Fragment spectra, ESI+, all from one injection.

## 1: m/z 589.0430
97.0286 | 20 [C5H5O2+]; 120.9663 | 4; 140.9364 | 3
184.0600 | 6 [C8H10NO4+]; 200.9317 | 100; 214.9821 | 5
216.9872 | 22 [C5H7NaO6P+]; 222.9647 | 3; 227.0659 | 8 [C9H11N2O5+]
249.0468 | 53; 286.0078 | 6; 296.9532 | 31
314.9651 | 5; 329.0125 | 34; 347.0228 | 42
348.0224 | 4; 426.9903 | 23; 452.7024 | 4
Assignment: [M+Na]+ of Uridine diphosphate glucose (C15H24N2O17P2); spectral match. OC1C(O)C(COP(=O)(O)OP(=O)(O)OC2OC(CO)C(O)C(O)C2O)OC1n1ccc(O)nc1=O A positional isomer or stereoisomer could give the same spectrum. tR 4.4 min.

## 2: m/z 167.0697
57.0342 | 41 [C3H5O+]; 69.0341 | 100 [C4H5O+ (C5H6O2 lost)]; 71.0496 | 15 [C4H7O+ (C5H4O2 lost)]
81.0704 | 40 [C6H9+ (C3H2O3 lost)]; 89.0602 | 18; 93.0702 | 44 [C7H9+ (C2H2O3 lost)]
95.0859 | 22 [C7H11+ (C2O3 lost)]; 99.0443 | 79 [C5H7O2+ (C4H4O lost)]; 107.0857 | 79
109.0650 | 34 [C7H9O+ (C2H2O2 lost)]; 109.1014 | 32; 117.0546 | 59 [C5H9O3+ (C4H2 lost)]
123.0802 | 14 [C8H11O+ (CO2 lost)]; 123.1168 | 53; 133.1009 | 33
135.0650 | 54; 151.1115 | 29; 153.0752 | 18
Assignment: Composition C9H11O3+; not identified further. Estimated probability 0.98. tR 5.1 min.

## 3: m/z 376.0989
64.8913 | 3; 97.0286 | 14 [C5H5O2+]; 98.9843 | 17 [H4O4P+]
136.0614 | 100 [C5H6N5+]; 213.1223 | 4; 226.8965 | 4
250.8802 | 14; 268.8896 | 6; 282.6856 | 3
330.3799 | 4
Assignment: Ion C12H19N5O7P+, likely [M+H]+ of C12H18N5O7P; structure open. Likely class: Purine nucleotides. Estimated probability 0.94. tR 2.4 min.

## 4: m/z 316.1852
69.0341 | 3; 70.0655 | 3; 72.0812 | 100 [C4H10N+]
86.0967 | 20 [C5H12N+]; 89.0237 | 3; 89.1077 | 7 [C4H13N2+]
98.9843 | 13; 99.0447 | 3; 116.0706 | 7 [C5H10NO2+]
132.0284 | 21 [C4H6NO4+]; 144.0285 | 3; 171.1483 | 5 [C9H19N2O+]
173.0200 | 3; 184.0636 | 19 [C11H8N2O+•]; 187.1112 | 13 [C13H15O+]
200.0909 | 60 [C9H14NO4+]; 299.1580 | 30; 316.1845 | 37 [C14H26N3O5+ precursor]
Assignment: Ion C14H26N3O5+, likely [M+H]+ of C14H25N3O5; structure open. Estimated probability 0.96. tR 2.4 min.
Possible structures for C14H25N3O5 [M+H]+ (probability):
  37% CC(C)CC(NC(=O)C1OC1C(=O)O)C(=O)NCCCCN
  11% CCC(C)C(NC(=O)C1OC1C(=O)O)C(=O)NCCCCN
  52% not listed

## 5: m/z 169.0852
57.0341 | 38 [C3H5O+]; 69.0340 | 100 [C4H5O+]; 71.0497 | 14 [C4H7O+ (C5H6O2 lost)]
81.0702 | 22 [C6H9+ (C3H4O3 lost)]; 93.0700 | 29 [C7H9+ (C2H4O3 lost)]; 95.0856 | 15 [C7H11+ (C2H2O3 lost)]
99.0441 | 76 [C5H7O2+ (C4H6O lost)]; 107.0854 | 49 [C8H11+ (CH2O3 lost)]; 109.0648 | 20 [C7H9O+ (C2H4O2 lost)]
109.1012 | 22; 117.0544 | 53 [C5H9O3+ (C4H4 lost)]; 123.0805 | 12 [C8H11O+ (CH2O2 lost)]
123.1166 | 31; 133.1008 | 19; 135.0648 | 45
151.1115 | 18; 153.0755 | 14; 169.0863 | 18 [C9H13O3+ precursor]
Assignment: Composition C9H13O3+; not identified further. Estimated probability 0.99. tR 3.3 min.

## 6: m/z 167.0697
57.0342 | 41 [C3H5O+]; 69.0340 | 100 [C4H5O+ (C5H6O2 lost)]; 71.0132 | 12 [C3H3O2+ (C6H8O lost)]
71.0496 | 16 [C4H7O+ (C5H4O2 lost)]; 81.0702 | 27 [C6H9+ (C3H2O3 lost)]; 89.0600 | 9
93.0702 | 33 [C7H9+ (C2H2O3 lost)]; 95.0858 | 18 [C7H11+ (C2O3 lost)]; 99.0442 | 78 [C5H7O2+ (C4H4O lost)]
107.0855 | 64; 109.0649 | 29 [C7H9O+ (C2H2O2 lost)]; 109.1011 | 33
117.0545 | 46 [C5H9O3+ (C4H2 lost)]; 123.0801 | 16 [C8H11O+ (CO2 lost)]; 123.1166 | 38
133.1007 | 27; 135.0648 | 51; 151.1116 | 22
Assignment: Composition C9H11O3+; not identified further. Estimated probability 0.98. tR 3.6 min.

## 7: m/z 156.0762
74.0969 | 3; 83.0607 | 4; 93.0451 | 2
95.0606 | 7 [C5H7N2+ (CH3NO2 lost)]; 110.0713 | 100 [C5H8N3+ histidine immonium]; 111.0553 | 10 [C5H7N2O+ (CH3NO lost)]
111.0745 | 3; 112.0509 | 1; 138.0910 | 1
139.0861 | 1; 156.0763 | 25 [C6H10N3O2+ precursor]
Assignment: C6H9N3O2, seen as [M+H]+; assigned to histidine, NC(Cc1c[nH]cn1)C(=O)O. Likely class: Carboxylic acids and derivatives. Estimated probability 0.90. tR 1.4 min.
Possible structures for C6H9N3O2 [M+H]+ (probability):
  90% histidine, NC(Cc1c[nH]cn1)C(=O)O
  10% not listed

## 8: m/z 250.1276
57.0340 | 4 [C3H5O+]; 69.0340 | 14 [C4H5O+]; 84.0447 | 10 [C4H6NO+]
96.0446 | 4 [C5H6NO+]; 98.0600 | 5 [C5H8NO+]; 99.0440 | 11 [C5H7O2+]
117.0542 | 7 [C5H9O3+]; 126.0547 | 21 [C6H8NO2+]; 135.0648 | 9 [C5H11O4+]
138.0544 | 100 [C7H8NO2+]; 139.0581 | 4; 144.0648 | 18 [C6H10NO3+]
149.0227 | 15; 161.0954 | 8; 168.0648 | 9 [C8H10NO3+ (C2H10O3 lost)]
186.0754 | 11 [C8H12NO4+ (C2H8O2 lost)]; 204.0862 | 6 [C8H14NO5+ (C2H6O lost)]; 250.1246 | 7
Assignment: Ion C10H20NO6+, likely [M+H]+ of C10H19NO6; structure open. Estimated probability 0.94. tR 1.9 min.

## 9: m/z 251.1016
57.0342 | 24 [C3H5O+]; 59.0498 | 31 [C3H7O+]; 69.0339 | 63 [C4H5O+]
70.0292 | 58 [C3H4NO+]; 98.9842 | 13; 99.0442 | 49 [C5H7O2+]
101.0599 | 7 [C5H9O2+]; 107.0492 | 8 [C7H7O+]; 117.0544 | 35 [C5H9O3+]
119.0486 | 6 [C8H7O+]; 120.0570 | 14 [C8H8O+•]; 126.0547 | 13 [C6H8NO2+]
135.0647 | 44 [C5H11O4+]; 136.0752 | 37 [C8H10NO+]; 138.0543 | 41 [C7H8NO2+]
144.0652 | 7 [C6H10NO3+]; 146.0598 | 7 [C9H8NO+]; 149.0228 | 100 [C8H5O3+]
Assignment: Composition C12H15N2O4+; not identified further. Estimated probability 0.98. tR 2.2 min.

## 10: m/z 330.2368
72.0812 | 50 [C4H10N+]; 91.0545 | 100 [C7H7+]; 98.9843 | 61
106.8984 | 5; 114.0914 | 10 [C6H12NO+]; 136.1704 | 5
136.9996 | 5; 149.0226 | 52 [C8H5O3+]; 165.2051 | 5
171.1484 | 42 [C9H19N2O+]; 300.0398 | 5
Assignment: Ion C16H32N3O4+, likely [M+H]+ of C16H31N3O4; structure open. Estimated probability 0.98. tR 4.5 min.

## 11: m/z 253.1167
70.0657 | 17 [C4H8N+]; 72.0812 | 19 [C4H10N+]; 90.0554 | 11 [C3H8NO2+]
96.0446 | 30 [C5H6NO+]; 98.0602 | 21 [C5H8NO+]; 104.1073 | 10
114.0913 | 57 [C6H12NO+]; 118.0861 | 22 [C5H12NO2+]; 120.0805 | 36 [C8H10N+]
130.0864 | 10 [C6H12NO2+]; 136.0613 | 100 [C4H10NO4+]; 158.0806 | 30 [C7H12NO3+ (C5H5NO lost)]
166.0858 | 15 [C9H12NO2+ (C3H5NO2 lost)]; 168.0655 | 11 [C8H10NO3+ (C4H7NO lost)]; 178.0719 | 20
182.0812 | 12 [C9H12NO3+ (C3H5NO lost)]; 225.0051 | 18; 253.1178 | 52 [C12H17N2O4+ precursor]
Assignment: Composition C12H17N2O4+; not identified further. Estimated probability 0.97. tR 1.7 min.

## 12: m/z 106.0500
60.0450 | 100 [C2H6NO+ (CH2O2 lost)]; 61.0484 | 2; 70.0293 | 2
88.0396 | 21 [C3H6NO2+ (H2O lost)]; 106.0499 | 5 [C3H8NO3+ precursor]
Assignment: C3H7NO3, seen as [M+H]+; assigned to SERINE, NC(CO)C(=O)O. Estimated probability 0.92. tR 1.5 min.
Possible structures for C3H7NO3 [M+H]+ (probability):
  92% SERINE, NC(CO)C(=O)O
  8% not listed

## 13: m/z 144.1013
58.0658 | 29 [C3H8N+ (C4H6O2 lost)]; 59.0736 | 6; 60.0560 | 1
70.0657 | 2 [C4H8N+ (C3H6O2 lost)]; 84.0560 | 8; 84.0811 | 8 [C5H10N+ (C2H4O2 lost)]
84.9600 | 21; 85.0287 | 7 [C4H5O2+ (C3H9N lost)]; 85.0650 | 1 [C5H9O+ (C2H5NO lost)]
86.0968 | 2 [C5H12N+ (C2H2O2 lost)]; 96.0444 | 1; 98.0601 | 1
102.9703 | 1; 116.0703 | 1; 126.0913 | 1
144.1014 | 100 [C7H14NO2+ precursor]
Assignment: Composition C7H14NO2+; not identified further. Estimated probability 0.99. tR 1.4 min.

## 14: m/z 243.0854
95.0492 | 10 [C6H7O+]; 112.0507 | 34; 123.0440 | 10 [C7H7O2+]
133.0281 | 10 [C8H5O2+]; 137.0596 | 25 [C8H9O2+]; 140.0462 | 64 [C7H8O3+•]
141.0910 | 14 [C8H13O2+]; 155.0697 | 99 [C8H11O3+ (C3H4O3 lost)]; 165.0540 | 45 [C9H9O3+ (C2H6O3 lost)]
179.0696 | 12 [C10H11O3+ (CH2O2 + H2O lost)]; 181.0489 | 100 [C9H9O4+ (C2H6O2 lost)]; 192.9930 | 13
193.0489 | 42 [C10H9O4+ (CH6O2 lost)]; 195.0648 | 13 [C10H11O4+ (CH4O2 lost)]; 197.0128 | 8
207.0652 | 25 [C11H11O4+ (2 H2O lost)]; 221.0244 | 9; 225.0741 | 10
Assignment: Ion C11H15O6+, likely [M+H]+ of C11H14O6; structure open. Likely class: Organooxygen compounds. Estimated probability 0.97. tR 4.1 min.
Possible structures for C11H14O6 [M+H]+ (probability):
  48% 2,3-dihydroxy-1-(4-hydroxy-3,5-dimethoxyphenyl)propan-1-one, COc1cc(C(=O)C(O)CO)cc(OC)c1O
  4% methyl 2-hydroxy-2-(4-hydroxy-3,5-dimethoxyphenyl)acetate, COC(=O)C(O)c1cc(OC)c(O)c(OC)c1
  48% not listed

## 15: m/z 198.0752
69.0340 | 13 [C4H5O+]; 69.0704 | 17 [C5H9+]; 74.0970 | 4
81.0704 | 3; 85.0288 | 38 [C4H5O2+]; 97.0287 | 7 [C5H5O2+]
99.0443 | 6 [C5H7O2+ (C4H5NO2 lost)]; 109.0287 | 3; 111.1169 | 9
124.0756 | 19 [C7H10NO+ (C2H2O3 lost)]; 125.0595 | 6 [C7H9O2+ (C2H3NO2 lost)]; 127.0388 | 17 [C6H7O3+ (C3H5NO lost)]
145.0492 | 10 [C6H9O4+ (C3H3N lost)]; 152.0702 | 80 [C8H10NO2+ (CH2O2 lost)]; 153.0544 | 4 [C8H9O3+ (CH3NO lost)]
153.0744 | 4; 180.0650 | 100 [C9H10NO3+ (H2O lost)]; 181.0687 | 4
Assignment: Level 4: C9H11NO4 | [M+H]+. tR 2.9 min.

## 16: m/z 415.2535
72.0812 | 18 [C4H10N+]; 86.0968 | 5 [C5H12N+]; 98.9846 | 6
100.0758 | 100 [C5H10NO+]; 104.1070 | 4; 145.0491 | 5 [C6H9O4+]
147.0761 | 6 [C5H11N2O3+]; 171.1495 | 15 [C9H19N2O+]; 184.0629 | 5
188.1758 | 14 [C9H22N3O+]; 196.9525 | 6; 198.1600 | 4
200.0912 | 13 [C9H14NO4+]; 214.9618 | 5; 256.9756 | 3
285.1427 | 7; 398.2273 | 13 [C19H32N3O6+ (NH3 lost)]; 415.2545 | 51 [C19H35N4O6+ precursor]
Assignment: Ion C19H35N4O6+, likely [M+H]+ of C19H34N4O6; structure open. Estimated probability 0.92. tR 2.3 min.

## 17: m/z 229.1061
81.0703 | 9 [C6H9+]; 95.0858 | 23 [C7H11+]; 105.0333 | 8 [C7H5O+]
109.0646 | 11 [C7H9O+]; 113.9636 | 9; 114.0915 | 11
123.0805 | 11 [C8H11O+]; 127.0320 | 8; 137.0595 | 35 [C8H9O2+ (C3H8O3 lost)]
139.0751 | 10 [C8H11O2+ (C3H6O3 lost)]; 149.0596 | 19 [C9H9O2+ (C2H8O3 lost)]; 151.0388 | 10 [C8H7O3+ (C3H10O2 lost)]
151.0753 | 11 [C9H11O2+ (C2H6O3 lost)]; 155.0697 | 74 [C8H11O3+ (C3H6O2 lost)]; 167.0702 | 9 [C9H11O3+ (C2H6O2 lost)]
169.0854 | 100 [C9H13O3+ (C2H4O2 lost)]; 184.0636 | 55; 186.1054 | 9
Assignment: Ion C11H17O5+, likely [M+H]+ of C11H16O5; structure open. Estimated probability 0.93. tR 3.2 min.

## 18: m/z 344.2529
70.0656 | 18 [C4H8N+]; 72.0812 | 50 [C4H10N+]; 83.0595 | 4 [C4H7N2+]
84.0809 | 6 [C5H10N+]; 86.0967 | 100 [C5H12N+]; 98.9846 | 9
105.0340 | 5 [C7H5O+]; 118.8792 | 4; 120.0807 | 7 [C8H10N+]
155.1314 | 4; 163.0754 | 7 [C10H11O2+]; 185.1642 | 68 [C10H21N2O+]
199.1807 | 5 [C11H23N2O+]; 245.1866 | 7 [C12H25N2O3+ (C5H9NO lost)]; 274.7635 | 5
Assignment: Ion C17H34N3O4+, likely [M+H]+ of C17H33N3O4; structure open. Estimated probability 0.96. tR 7.1 min.

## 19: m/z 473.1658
269.1271 | 30 [C16H17N2O2+]; 279.1123 | 6 [C17H15N2O2+]; 298.1081 | 7 [C17H16NO4+]
309.1215 | 5; 315.1329 | 53 [C17H19N2O4+]; 316.1375 | 4
325.1182 | 13 [C18H17N2O4+]; 337.1187 | 8 [C19H17N2O4+]; 347.1026 | 4 [C20H15N2O4+]
355.1308 | 4; 382.1377 | 31 [C17H22N2O8+•]; 383.1221 | 100 [C20H19N2O6+ (C2H6N2O2 lost)]
384.1262 | 15; 410.1344 | 7 [C21H20N3O6+ (CH5NO2 lost)]; 411.1218 | 5
428.1456 | 35 [C21H22N3O7+ (CH3NO lost)]; 445.3108 | 4; 470.7136 | 4
Assignment: Ion C22H25N4O8+, likely [M+H]+ of C22H24N4O8; structure open. Likely class: Carboxylic acids and derivatives. Estimated probability 0.96. tR 2.7 min.
Possible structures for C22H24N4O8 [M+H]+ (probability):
  30% NC(=O)C(O)C1NC(=O)C(N)Cc2ccc(O)c(c2)Oc2cccc(c2)CC(C(=O)O)NC1=O
  12% NC(=O)C(O)C1N=C(O)C(N)Cc2ccc(O)c(c2)Oc2ccc(cc2)CC(C(=O)O)N=C1O
  58% not listed

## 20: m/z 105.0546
57.0341 | 11 [C3H5O+ (CH4O2 lost)]; 59.0497 | 5 [C3H7O+ (CH2O2 lost)]; 60.0450 | 23
61.0290 | 1; 69.0340 | 100 [C4H5O+ (2 H2O lost)]; 70.0371 | 1
75.0445 | 13 [C3H7O2+ (CH2O lost)]; 77.0390 | 5; 85.0285 | 1
86.9932 | 1; 87.0080 | 1; 87.0444 | 31 [C4H7O2+ (H2O lost)]
88.0394 | 2; 88.0760 | 1; 89.0599 | 2
95.0494 | 30; 98.9843 | 3; 99.0442 | 2
Assignment: Ion C4H9O3+, likely [M+H]+ of C4H8O3; structure open. Estimated probability 0.96. tR 2.2 min.

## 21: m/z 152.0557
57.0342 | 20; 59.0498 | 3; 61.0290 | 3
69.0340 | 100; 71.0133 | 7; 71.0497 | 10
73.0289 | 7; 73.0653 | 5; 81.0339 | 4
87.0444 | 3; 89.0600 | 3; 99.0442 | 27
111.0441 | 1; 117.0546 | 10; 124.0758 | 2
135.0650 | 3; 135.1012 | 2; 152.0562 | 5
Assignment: Composition C5H6N5O+; not identified further. Estimated probability 0.94. tR 2.1 min.

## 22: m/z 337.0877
69.0338 | 7 [C4H5O+]; 85.0286 | 2; 97.0283 | 2
98.9843 | 100 [H4O4P+]; 111.0439 | 1; 120.0804 | 1
124.0395 | 8; 130.0492 | 2; 147.0647 | 2
173.0202 | 21 [C3H10O6P+]; 175.0571 | 2; 190.1582 | 1
204.0522 | 1
Assignment: Ion C9H22O11P+, likely [M+H]+ of C9H21O11P; structure open. Estimated probability 0.94. tR 2.0 min.
Possible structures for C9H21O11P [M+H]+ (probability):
  17% O=P(O)(OCC(O)CO)OCC(O)C(O)C(O)C(O)CO (in silico)
  83% not listed

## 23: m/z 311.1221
74.0605 | 5; 84.0448 | 21 [C4H6NO+]; 96.0446 | 16
104.1069 | 35; 123.0441 | 21 [C7H7O2+]; 130.0499 | 17 [C5H8NO3+]
136.0752 | 88 [C8H10NO+]; 147.0438 | 24 [C9H7O2+]; 165.0540 | 100 [C9H9O3+]
180.0879 | 24; 182.0802 | 42 [C9H12NO3+]; 184.0631 | 92
185.0675 | 9; 196.0971 | 6; 202.0863 | 22 [C12H12NO2+]
248.0908 | 8 [C13H14NO4+ (CH5NO2 lost)]; 294.0965 | 8 [C14H16NO6+ (NH3 lost)]; 311.1222 | 6 [C14H19N2O6+ precursor]
Assignment: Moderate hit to Glutamyltyrosine, NC(CCC(=O)NC(Cc1ccc(O)cc1)C(=O)O)C(=O)O; C14H18N2O6 as [M+H]+. The formula is firmer than the structure. tR 2.3 min.

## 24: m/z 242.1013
69.0340 | 3; 70.0655 | 7 [C4H8N+]; 81.0335 | 4
86.0965 | 3; 88.0396 | 4; 95.0854 | 4
98.9843 | 4; 112.0505 | 33; 127.0503 | 6
154.9415 | 6; 166.2088 | 3; 179.0697 | 100 [C10H11O3+ (CH5NO2 lost)]
180.0746 | 4; 183.0654 | 14 [C9H11O4+ (C2H5NO lost)]; 196.0583 | 4
196.0966 | 33 [C10H14NO3+ (CH2O2 lost)]; 197.1288 | 4; 225.0754 | 3
Assignment: Ion C11H16NO5+, likely [M+H]+ of C11H15NO5; structure open. Estimated probability 0.97. tR 2.1 min.

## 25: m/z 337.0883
69.0341 | 7 [C4H5O+]; 75.0445 | 1; 85.0285 | 1
98.9843 | 100 [H4O4P+]; 111.0439 | 1; 120.0804 | 1
147.0650 | 4 [C6H11O4+]; 173.0205 | 25 [C3H10O6P+]
Assignment: Ion C9H22O11P+, likely [M+H]+ of C9H21O11P; structure open. Estimated probability 0.95. tR 2.7 min.
Possible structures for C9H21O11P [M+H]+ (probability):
  17% O=P(O)(OCC(O)CO)OCC(O)C(O)C(O)C(O)CO (in silico)
  83% not listed

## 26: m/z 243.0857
69.0704 | 9 [C5H9+]; 95.0493 | 12 [C6H7O+]; 111.0442 | 10 [C6H7O2+]
112.0505 | 64; 123.0443 | 14 [C7H7O2+]; 133.0276 | 11 [C8H5O2+]
137.0596 | 17 [C8H9O2+]; 140.0460 | 69 [C7H8O3+•]; 155.0695 | 100 [C8H11O3+ (C3H4O3 lost)]
165.0547 | 49 [C9H9O3+ (C2H6O3 lost)]; 179.0696 | 19 [C10H11O3+ (CH2O2 + H2O lost)]; 181.0487 | 86 [C9H9O4+ (C2H6O2 lost)]
193.0494 | 33 [C10H9O4+ (CH6O2 lost)]; 195.0655 | 15 [C10H11O4+ (CH4O2 lost)]; 197.0133 | 12
197.0811 | 9 [C10H13O4+ (CH2O2 lost)]; 207.0648 | 36 [C11H11O4+ (2 H2O lost)]; 225.0764 | 12 [C11H13O5+ (H2O lost)]
Assignment: Ion C11H15O6+, likely [M+H]+ of C11H14O6; structure open. Likely class: Organooxygen compounds. Estimated probability 0.96. tR 3.7 min.
Possible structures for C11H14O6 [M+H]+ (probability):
  48% 2,3-dihydroxy-1-(4-hydroxy-3,5-dimethoxyphenyl)propan-1-one, COc1cc(C(=O)C(O)CO)cc(OC)c1O
  4% methyl 2-hydroxy-2-(4-hydroxy-3,5-dimethoxyphenyl)acetate, COC(=O)C(O)c1cc(OC)c(O)c(OC)c1
  48% not listed

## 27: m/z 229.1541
55.0550 | 7 [C4H7+]; 61.0615 | 7; 83.0495 | 8 [C5H7O+]
83.0859 | 9 [C6H11+]; 84.0445 | 11 [C4H6NO+]; 95.0858 | 9 [C7H11+]
100.1122 | 100 [C6H14N+]; 103.9082 | 7; 105.0337 | 16 [C7H5O+]
113.9638 | 13; 130.0500 | 33 [C5H8NO3+ (C6H13N lost)]; 167.0691 | 54
173.8149 | 8; 183.1496 | 12 [C10H19N2O+ (CH2O2 lost)]; 184.0640 | 33
211.0180 | 8; 212.1278 | 88 [C11H18NO3+ (NH3 lost)]; 229.1566 | 30 [C11H21N2O3+ precursor]
Assignment: Ion C11H21N2O3+, likely [M+H]+ of C11H20N2O3; structure open. Likely class: Carboxylic acids and derivatives. Estimated probability 0.93. tR 3.9 min.
Possible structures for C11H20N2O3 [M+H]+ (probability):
  49% 2-amino-5-(cyclohexylamino)-5-oxopentanoic acid, NC(CCC(=O)NC1CCCCC1)C(=O)O
  51% not listed

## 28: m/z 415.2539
72.0812 | 15 [C4H10N+]; 100.0758 | 100 [C5H10NO+]; 101.0795 | 3
114.0913 | 2; 130.9350 | 1; 137.1609 | 1
137.9322 | 1; 171.1484 | 10 [C9H19N2O+]; 172.1525 | 1
188.1749 | 11 [C9H22N3O+]; 198.1588 | 2; 200.0920 | 7 [C9H14NO4+]
223.0343 | 2; 240.0028 | 2; 285.1438 | 11 [C13H21N2O5+]
299.1598 | 3; 398.2283 | 9 [C19H32N3O6+ (NH3 lost)]; 415.2537 | 43 [C19H35N4O6+ precursor]
Assignment: Ion C19H35N4O6+, likely [M+H]+ of C19H34N4O6; structure open. Estimated probability 0.96. tR 2.8 min.

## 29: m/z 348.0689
84.0446 | 4; 97.0283 | 2; 98.9842 | 2
102.0555 | 2; 129.1382 | 4; 130.0494 | 18 [C5H8NO3+]
136.0613 | 100; 137.0454 | 7 [C5H5N4O+]; 144.0647 | 2
148.0595 | 17 [C5H10NO4+]; 152.0564 | 4; 162.1059 | 2
189.0871 | 2; 223.1810 | 3; 250.8801 | 6
268.8897 | 2; 277.0202 | 2; 278.9120 | 2
Assignment: Ion C10H15N5O7P+, likely [M+H]+ of C10H14N5O7P; structure open. Estimated probability 0.98. tR 2.4 min.
Possible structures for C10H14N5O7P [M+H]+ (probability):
  48% 2'-Adenylic acid, Nc1ncnc2c1ncn2C1OC(CO)C(O)C1OP(=O)(O)O
  12% 3'-AMP, Nc1ncnc2c1ncn2C1OC(CO)C(OP(=O)(O)O)C1O
  6% Nc1ncnc2c1ncn2C1OC(CO)C2OP(O)(O)(O)OC21
  4% adenosine 5'-monophosphate, Nc1ncnc2c1ncn2C1OC(COP(=O)(O)O)C(O)C1O
  4% Nc1ncnc2c1ncn2C1OC(CO)C(O)(P(=O)(O)O)C1O
  26% not listed

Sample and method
Organisms in the study include: Bacteria, Fungi
Instrument: Q Exactive Plus
Preparation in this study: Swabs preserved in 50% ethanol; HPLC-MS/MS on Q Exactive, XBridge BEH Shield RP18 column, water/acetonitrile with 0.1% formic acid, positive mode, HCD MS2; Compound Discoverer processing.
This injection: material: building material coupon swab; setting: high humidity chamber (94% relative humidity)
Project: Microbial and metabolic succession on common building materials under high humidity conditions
Keywords: metabolomics, built environment
Accession: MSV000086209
